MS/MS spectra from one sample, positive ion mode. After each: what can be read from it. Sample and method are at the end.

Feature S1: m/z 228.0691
[79.055,9.25] <C6H7+>
[97.011,17.97] <C5H5S+>
[105.070,30.08] <C8H9+>
[123.080,10.58] <C8H11O+>
[125.006,6.29] <C6H5OS+>
[125.042,9.09] <C7H9S+>
[133.065,8.18] <C9H9O+ loss of CH5NO2S>
[139.058,17.71] <C8H11S+ loss of C2H3NO3>
[167.053,8.73] <C9H11OS+ loss of CH3NO2>
[228.069,100.00] <C10H14NO3S+ precursor>
Result: Ion formula probably C10H14NO3S+. Retention 2.6 min.

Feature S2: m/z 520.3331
[87.044,8.39] <C4H7O2+>
[89.060,100.00] <C4H9O2+ from *CCOCCO>
[107.070,2.08]
[131.070,2.95] <C6H11O3+>
[133.086,59.81] <C6H13O3+ from *CCOCCOCCO>
[177.112,15.52] <C8H17O4+ from *CCOCCOCCOCCO>
[221.138,2.42] <C10H21O5+ from *CCOCCOCCOCCOCCO>
[503.307,4.68] <C22H47O12+ loss of NH3>
Result: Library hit: undecaethylene glycol; C22H46O12; [M+NH4]+; OCCOCCOCCOCCOCCOCCOCCOCCOCCOCCOCCO. Belongs to Organooxygen compounds. Retention 2.6 min.

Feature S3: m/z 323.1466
[99.044,1.18] <C5H7O2+>
[109.065,0.92] <C7H9O+>
[111.081,0.63]
[135.081,0.62]
[137.046,1.07]
[153.091,0.64]
[249.146,0.76] <C13H22NaO3+ loss of C2H2O3>
[305.137,17.77] <C15H22NaO5+ loss of H2O>
[305.174,1.02]
[323.147,100.00] <C15H24NaO6+ precursor>
Result: Likely formula C15H24O6 ([M+Na]+, ion C15H24NaO6+). Retention 2.6 min.

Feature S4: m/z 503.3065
[87.044,8.62] <C4H7O2+>
[89.060,100.00] <C4H9O2+ from *CCOCCO>
[131.071,2.96] <C6H11O3+>
[133.086,54.88] <C6H13O3+ from *CCOCCOCCO>
[177.112,11.21] <C8H17O4+ from *CCOCCOCCOCCO>
Result: [M+H]+ of undecaethylene glycol (C22H46O12); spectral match. OCCOCCOCCOCCOCCOCCOCCOCCOCCOCCOCCO Stereochemistry is not determined. Retention 2.7 min.

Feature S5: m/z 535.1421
[87.044,25.29] <C4H7O2+>
[89.060,55.47] <C4H9O2+>
[103.039,70.65] <C4H7O3+>
[107.070,8.52] <C4H11O3+>
[133.086,35.50] <C6H13O3+>
[177.112,8.73] <C8H17O4+>
[192.039,71.00] <C8H9NaO4+•>
[193.047,8.58] <C8H10NaO4+>
[365.084,14.09] <C15H18NaO9+>
[535.140,100.00] <C23H28NaO13+ precursor>
Result: Likely formula C23H28O13 ([M+Na]+, ion C23H28NaO13+). Retention 2.7 min.
Chance of each structure for C23H28O13 [M+Na]+: 0.15 COc1cc(OC2OC(COC(=O)c3cc(OC)c(O)c(OC)c3)C(O)C(O)C2O)cc(OC)c1O (in silico); 0.13 COc1cc(C(=O)OCC2OC(Oc3c(OC)cc(O)cc3OC)C(O)C(O)C2O)cc(OC)c1O; 0.09 COc1cc(C(=O)OCC2OC(Oc3cc(O)c(OC)c(OC)c3)C(O)C(O)C2O)cc(OC)c1O; 0.63 none of these

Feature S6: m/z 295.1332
[125.060,22.12] <C7H9O2+>
[199.076,26.68] <C13H11O2+ loss of C6H8O>
[209.117,66.31]
[211.076,100.00] <C14H11O2+ loss of C5H8O>
[235.076,40.82] <C16H11O2+ loss of C3H8O>
[237.091,87.26] <C16H13O2+ loss of C3H6O>
[249.092,25.81] <C17H13O2+ loss of C2H6O>
[253.086,70.65] <C16H13O3+ loss of C3H6>
[259.112,24.63] <C19H15O+ loss of 2 H2O>
[277.122,99.37] <C19H17O2+ loss of H2O>
Result: Composition C19H19O3+; not identified further. Retention 2.7 min.

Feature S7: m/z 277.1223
[109.065,5.12] <C7H9O+>
[191.107,4.80]
[231.119,5.62]
[235.075,13.16] <C16H11O2+ loss of C3H6>
[248.083,5.55] <C17H12O2+•>
[249.092,17.48] <C17H13O2+ loss of C2H4>
[249.128,7.24] <C18H17O+ loss of CO>
[259.112,17.72] <C19H15O+ loss of H2O>
[262.099,5.26] <C18H14O2+•>
[277.123,100.00] <C19H17O2+ precursor>
Result: Composition C19H17O2+; not identified further. Retention 2.7 min.

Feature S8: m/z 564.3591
[87.044,9.81] <C4H7O2+>
[89.060,100.00] <C4H9O2+ from *CCOCCO>
[131.070,3.41] <C6H11O3+>
[133.086,58.64] <C6H13O3+ from *CCOCCOCCO>
[177.112,16.71] <C8H17O4+ from *CCOCCOCCOCCO>
[221.138,2.56] <C10H21O5+ from *CCOCCOCCOCCOCCO>
[547.334,3.02] <C24H51O13+ loss of NH3>
Result: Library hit: dodecaethylene glycol; C24H50O13; [M+NH4]+; OCCOCCOCCOCCOCCOCCOCCOCCOCCOCCOCCOCCO. Retention 2.7 min.

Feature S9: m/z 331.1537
[137.060,57.03] <C8H9O2+>
[149.060,15.62] <C9H9O2+>
[151.075,100.00] <C9H11O2+>
[163.075,24.69] <C10H11O2+>
[189.091,38.23] <C12H13O2+>
[227.107,35.16] <C15H15O2+>
[253.122,16.69] <C17H17O2+ loss of C2H6O3>
[255.102,33.11] <C16H15O3+ loss of C3H8O2>
[285.112,20.67] <C17H17O4+ loss of C2H6O>
[287.128,36.38] <C17H19O4+ loss of C2H4O>
Result: Composition C19H23O5+; not identified further. Retention 2.7 min.

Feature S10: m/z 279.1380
[131.049,10.50] <C9H7O+>
[132.057,7.28] <C9H8O+•>
[137.046,7.51]
[211.076,13.26] <C14H11O2+ loss of C5H8>
[219.081,6.20] <C16H11O+ loss of C3H8O>
[223.076,10.01] <C15H11O2+ loss of C4H8>
[225.091,8.58] <C15H13O2+ loss of C4H6>
[237.091,34.18] <C16H13O2+ loss of C3H6>
[261.128,30.25] <C19H17O+ loss of H2O>
[279.140,100.00] <C19H19O2+ precursor>
Result: Composition C19H19O2+; not identified further. Retention 2.7 min.

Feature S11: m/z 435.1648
[107.049,15.27] <C7H7O+>
[167.071,69.73] <C9H11O3+>
[181.050,92.14] <C9H9O4+>
[187.076,8.67] <C12H11O2+>
[201.055,10.42] <C12H9O3+>
[205.086,8.89] <C12H13O3+>
[221.081,14.37] <C12H13O4+>
[233.081,100.00] <C13H13O4+>
[263.092,16.37] <C14H15O5+>
[417.154,60.74] <C22H25O8+ loss of H2O>
Result: Likely formula C22H26O9 ([M+H]+, ion C22H27O9+). Likely class: Furanoid lignans. Retention 2.7 min.
Chance of each structure for C22H26O9 [M+H]+: 0.45 Ciwujiatone, COc1cc(C(=O)C2COC(c3cc(OC)c(O)c(OC)c3)C2CO)cc(OC)c1O; 0.03 COc1cc(C2OCC3C2COC3(O)c2cc(OC)c(O)c(OC)c2)cc(OC)c1O (in silico); 0.52 none of these

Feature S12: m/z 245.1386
[55.055,19.04] <C4H7+>
[57.034,15.36] <C3H5O+>
[67.055,11.16] <C5H7+>
[83.086,24.28] <C6H11+>
[97.101,84.52] <C7H13+>
[107.086,21.89] <C8H11+>
[125.096,100.00] <C8H13O+>
[171.102,15.11] <C9H15O3+ loss of C3H6O2>
[189.112,79.83] <C9H17O4+ loss of C3H4O>
[245.138,61.04] <C12H21O5+ precursor>
Result: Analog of Diethyl 2-methyl-3-oxosuccinate (CCOC(=O)C(=O)C(C)C(=O)OCC); mass difference +42.0470, +C3H6. Ion C12H21O5+, neutral C12H20O5. The formula is firmer than the structure. Retention 2.7 min.

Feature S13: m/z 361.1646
[151.076,17.80] <C9H11O2+>
[157.065,17.14] <C11H9O+>
[161.060,27.73] <C10H9O2+>
[163.076,23.56] <C10H11O2+>
[167.071,60.84] <C9H11O3+>
[181.086,100.00] <C10H13O3+>
[189.091,79.88] <C12H13O2+>
[257.118,17.36] <C16H17O3+>
[285.112,30.30] <C17H17O4+ loss of C3H8O2>
[315.123,18.02] <C18H19O5+ loss of C2H6O>
Result: Composition C20H25O6+; not identified further. Retention 2.8 min.

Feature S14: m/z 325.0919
[69.034,6.55] <C4H5O+>
[81.034,32.92] <C5H5O+>
[99.044,5.91] <C5H7O2+>
[109.029,18.86] <C6H5O2+>
[140.047,5.02]
[155.071,7.17] <C8H11O3+>
[167.071,20.65] <C9H11O3+>
[181.050,100.00] <C9H9O4+>
[251.125,6.17]
[325.094,31.29] <C15H17O8+ precursor>
Result: Composition C15H17O8+; not identified further. Retention 2.8 min.
Chance of each structure for C15H20O10 [M+H-2H2O]+: 0.28 COc1cc(C(=O)OCC2OC(O)C(O)C(O)C2O)cc(OC)c1O; 0.72 none of these

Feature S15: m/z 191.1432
[105.070,18.53] <C8H9+ loss of C5H10O>
[107.086,19.93] <C8H11+ loss of C5H8O>
[109.101,16.05] <C8H13+ loss of C5H6O>
[119.086,16.50] <C9H11+ loss of C4H8O>
[131.086,27.73] <C10H11+ loss of C3H8O>
[133.101,77.10] <C10H13+ loss of C3H6O>
[135.081,40.21] <C9H11O+ loss of C4H8>
[149.133,21.15] <C11H17+ loss of C2H2O>
[173.133,54.30] <C13H17+ loss of H2O>
[191.143,100.00] <C13H19O+ precursor>
Result: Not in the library, but it fragments like b-Caryophyllene oxide (C=C1CCC2OC2(C)CCC2C1CC2(C)C) offset by -30.0470 = -C2H6. Formula C13H18O, [M+H]+. Treat the relationship as a lead only. Retention 2.8 min.

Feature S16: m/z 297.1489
[107.049,45.19] <C7H7O+>
[131.049,25.73] <C9H7O+>
[132.057,14.58] <C9H8O+•>
[133.065,100.00] <C9H9O+>
[159.081,9.78] <C11H11O+>
[177.091,9.94] <C11H13O2+>
[199.076,16.16] <C13H11O2+ loss of C6H10O>
[211.076,15.14] <C14H11O2+ loss of C5H10O>
[237.091,25.17] <C16H13O2+ loss of C3H8O>
[279.138,28.17] <C19H19O2+ loss of H2O>
Result: Composition C19H21O3+; not identified further. Retention 2.8 min.

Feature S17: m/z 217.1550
[60.045,27.73] <C2H6NO+>
[71.086,21.07] <C5H11+>
[85.040,53.22] <C3H5N2O+>
[87.056,30.79] <C3H7N2O+>
[99.081,19.34] <C6H11O+>
[114.128,24.34] <C7H16N+>
[142.123,51.61] <C8H16NO+ loss of C2H5NO2>
[157.123,17.79] <C9H17O2+ loss of CH4N2O>
[181.134,16.37]
[217.155,100.00] <C10H21N2O3+ precursor>
Result: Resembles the [M+NH4]+ spectrum of prima-1 (O=C1C2CCN(CC2)C1(CO)CO, m/z 203.1390); the precursor differs by +CH2. That gives C10H17NO3 ([M+NH4]+). Treat the relationship as a lead only. Retention 2.8 min.

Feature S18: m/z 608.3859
[73.065,2.16] <C4H9O+>
[87.044,11.98] <C4H7O2+>
[89.060,100.00] <C4H9O2+>
[107.071,2.36]
[131.071,4.26]
[133.086,62.06] <C6H13O3+>
[175.097,2.07]
[177.112,15.76] <C8H17O4+>
[221.139,2.51] <C10H21O5+>
Result: C26H54O14, [M+NH4]+: HO-PEG13-OH or an isomer (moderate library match). OCCOCCOCCOCCOCCOCCOCCOCCOCCOCCOCCOCCOCCO. Retention 2.8 min.

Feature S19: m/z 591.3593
[87.044,12.81] <C4H7O2+>
[89.060,100.00] <C4H9O2+ from *CCOCCO>
[107.071,3.50]
[131.071,5.03] <C6H11O3+>
[133.086,53.96] <C6H13O3+ from *CCOCCOCCO>
[177.112,11.18] <C8H17O4+ from *CCOCCOCCOCCO>
Result: [M+H]+, C26H54O14, OCCOCCOCCOCCOCCOCCOCCOCCOCCOCCOCCOCCOCCO, HO-PEG13-OH [level 2]. Retention 2.8 min.

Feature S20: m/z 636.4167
[87.044,10.98] <C4H7O2+>
[89.060,100.00] <C4H9O2+>
[97.930,5.87]
[113.043,7.25]
[114.125,6.82]
[133.086,69.63] <C6H13O3+>
[133.931,6.68]
[177.113,20.02] <C8H17O4+>
[451.905,7.65]
[575.747,6.75]
Result: Likely formula C28H58O14 ([M+NH4]+, ion C28H62NO14+). Retention 2.8 min.
Chance of each structure for C28H58O14 [M+NH4]+: 0.19 CCOCCOCCOCCOCCOCCOCCOCCOCCOCCOCCOCCOCCOCCO; 0.13 OCCOCCOCCOCCOCCOCCOCCCCOCCOCCOCCOCCOCCOCCO (in silico); 0.68 none of these

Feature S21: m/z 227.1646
[67.055,9.00] <C5H7+>
[69.034,13.50] <C4H5O+>
[97.101,22.73] <C7H13+>
[107.086,9.46] <C8H11+>
[109.101,10.25] <C8H13+>
[125.096,100.00] <C8H13O+>
[151.112,10.02] <C10H15O+ loss of C3H8O2>
[181.050,9.38]
[189.112,15.11]
[209.154,10.55] <C13H21O2+ loss of H2O>
Result: Likely formula C13H22O3 ([M+H]+, ion C13H23O3+). Retention 2.8 min.

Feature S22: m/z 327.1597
[121.065,7.68] <C8H9O+>
[131.049,19.84] <C9H7O+>
[133.065,49.39] <C9H9O+>
[135.080,10.24] <C9H11O+>
[137.060,100.00] <C8H9O2+>
[145.065,8.54] <C10H9O+>
[151.076,17.64] <C9H11O2+>
[163.076,90.72] <C10H11O2+>
[295.133,14.11] <C19H19O3+ loss of CH4O>
[327.160,11.93] <C20H23O4+ precursor>
Result: Composition C20H23O4+; not identified further. Retention 2.8 min.
Chance of each structure: 0.30 Secoisolariciresinol, COc1cc(CC(CO)C(CO)Cc2ccc(O)c(OC)c2)ccc1O as [M+H-2H2O]+; 0.03 COc1ccc2c(c1)CC(C1COc3ccc(OC)cc3C1)CO2 as [M+H]+; 0.67 none of these

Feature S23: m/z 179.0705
[55.018,28.76] <C3H3O+>
[91.054,10.73] <C7H7+ benzyl/tropylium>
[105.070,14.26] <C8H9+ loss of C2H2O3>
[119.049,31.86] <C8H7O+ loss of C2H4O2>
[123.044,4.34] <C7H7O2+ from *c1ccc(O)c(OC)c1>
[133.065,22.24] <C9H9O+ loss of CH2O2>
[146.036,4.66]
[147.044,100.00] <C9H7O2+ coumaroyl acylium>
[161.060,61.57] <C10H9O2+ loss of H2O>
[179.071,61.52] <C10H11O3+ precursor>
Result: Coniferyl aldehyde, C10H10O3, [M+H]+, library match (level 2). SMILES COc1cc(C=CC=O)ccc1O. Retention 2.8 min.

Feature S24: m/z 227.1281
[55.055,11.47] <C4H7+>
[67.055,15.09] <C5H7+>
[79.055,7.65] <C6H7+>
[83.086,9.84] <C6H11+>
[97.101,39.75] <C7H13+>
[107.086,14.17] <C8H11+>
[125.096,54.00] <C8H13O+>
[171.102,7.63] <C9H15O3+ loss of C3H4O>
[189.112,29.25] <C9H17O4+ loss of C3H2>
[227.128,100.00] <C12H19O4+ precursor>
Result: Composition C12H19O4+; not identified further. Possibly formed in the source. Retention 2.8 min.

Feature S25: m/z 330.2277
[89.060,48.90]
[90.064,7.77]
[104.107,24.45] <C5H14NO+>
[133.086,14.78]
[161.060,12.23] <C10H9O2+>
[167.107,12.96] <C10H15O2+>
[209.118,45.07]
[249.150,17.48] <C15H21O3+ loss of C2H11NO2>
[267.160,100.00] <C15H23O4+ loss of C2H9NO>
[330.228,27.08] <C17H32NO5+ precursor>
Result: Composition C17H32NO5+; not identified further. Retention 2.8 min.
Chance of each structure for C17H28O5 [M+NH4]+: 0.30 Arteether, CCOC1OC2OC3(C)CCC4C(C)CCC(C1C)C24OO3; 0.70 none of these

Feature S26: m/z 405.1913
[107.049,5.51] <C7H7O+>
[131.049,6.54] <C9H7O+>
[133.065,4.35] <C9H9O+>
[151.076,4.14] <C9H11O2+>
[161.060,9.16] <C10H9O2+>
[163.076,19.08] <C10H11O2+>
[167.070,100.00] <C9H11O3+>
[181.086,5.68] <C10H13O3+>
[193.086,22.99] <C11H13O3+>
[355.155,3.07]
Result: Composition C22H29O7+; not identified further. Retention 2.8 min.

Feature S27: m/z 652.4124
[73.065,2.75] <C4H9O+>
[87.044,15.44] <C4H7O2+>
[89.060,100.00] <C4H9O2+>
[107.070,2.17]
[131.070,3.99] <C6H11O3+>
[133.086,62.94] <C6H13O3+>
[175.097,2.63] <C8H15O4+>
[177.112,17.03] <C8H17O4+>
Result: Level 3: C28H58O15 | [M+NH4]+ | HO-PEG14-OH or isomer | OCCOCCOCCOCCOCCOCCOCCOCCOCCOCCOCCOCCOCCOCCO. Retention 2.8 min.

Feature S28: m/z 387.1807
[131.049,17.85] <C9H7O+>
[151.076,18.69] <C9H11O2+>
[161.060,28.05] <C10H9O2+>
[163.076,63.67] <C10H11O2+>
[167.071,100.00] <C9H11O3+>
[181.086,27.15] <C10H13O3+>
[193.086,77.54] <C11H13O3+>
[323.128,14.73] <C20H19O4+ loss of C2H8O2>
[355.155,32.23] <C21H23O5+ loss of CH4O>
[387.182,18.13] <C22H27O6+ precursor>
Result: Composition C22H27O6+; not identified further. Retention 2.9 min.
Chance of each structure for C22H28O7 [M+H-H2O]+: 0.12 COCC=Cc1ccc(OC(CO)Cc2cc(OC)c(O)c(OC)c2)c(OC)c1 (in silico); 0.08 COCC=Cc1ccc(OC(COC)C(O)c2ccc(O)c(OC)c2)c(OC)c1; 0.80 none of these

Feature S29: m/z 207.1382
[71.050,3.78] <C4H7O+>
[107.086,4.70] <C8H11+>
[119.086,4.77] <C9H11+ loss of C4H8O2>
[121.065,4.83] <C8H9O+ loss of C5H10O>
[147.117,5.43] <C11H15+ loss of C2H4O2>
[149.096,18.04] <C10H13O+ loss of C3H6O>
[165.128,5.09] <C11H17O+ loss of C2H2O>
[189.091,4.83]
[189.128,12.27] <C13H17O+ loss of H2O>
[207.138,100.00] <C13H19O2+ precursor>
Result: Composition C13H19O2+; not identified further. Retention 2.9 min.

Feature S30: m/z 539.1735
[185.042,15.92] <C6H10NaO5+>
[232.070,4.36]
[233.079,15.70] <C11H14NaO4+>
[267.085,10.87] <C11H16NaO6+>
[311.073,4.17] <C12H16NaO8+>
[329.085,44.95] <C12H18NaO9+>
[395.133,6.54]
[477.174,15.83] <C22H30NaO10+ loss of CH2O3>
[479.153,4.38] <C21H28NaO11+ loss of C2H4O2>
[539.174,100.00] <C23H32NaO13+ precursor>
Result: Likely formula C23H32O13 ([M+Na]+, ion C23H32NaO13+). Likely class: Saccharolipids. Retention 2.9 min.
Chance of each structure for C23H32O13 [M+Na]+: 0.44 COc1cc(C=CCO)cc(OC)c1OC1OC(COC(=O)CC(C)(O)CC(=O)O)C(O)C(O)C1O; 0.05 COC(=O)CCc1ccc(OC)cc1OC1OC(COC(=O)CC(C)(O)CC(=O)O)C(O)C(O)C1O; 0.51 none of these

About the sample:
Source: Homo sapiens
MS platform: Q Exactive
Preparation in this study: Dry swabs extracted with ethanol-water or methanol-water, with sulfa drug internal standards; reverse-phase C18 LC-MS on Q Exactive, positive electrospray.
Time: day 9
Method: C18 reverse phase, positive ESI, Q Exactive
Material: saliva swab
Clinical group: Staphylococcus aureus device infection
Extract: methanol-water (4:1)
Treatment: bacteriophage therapy with antibiotics
Data set: Bacteriophage
Keywords: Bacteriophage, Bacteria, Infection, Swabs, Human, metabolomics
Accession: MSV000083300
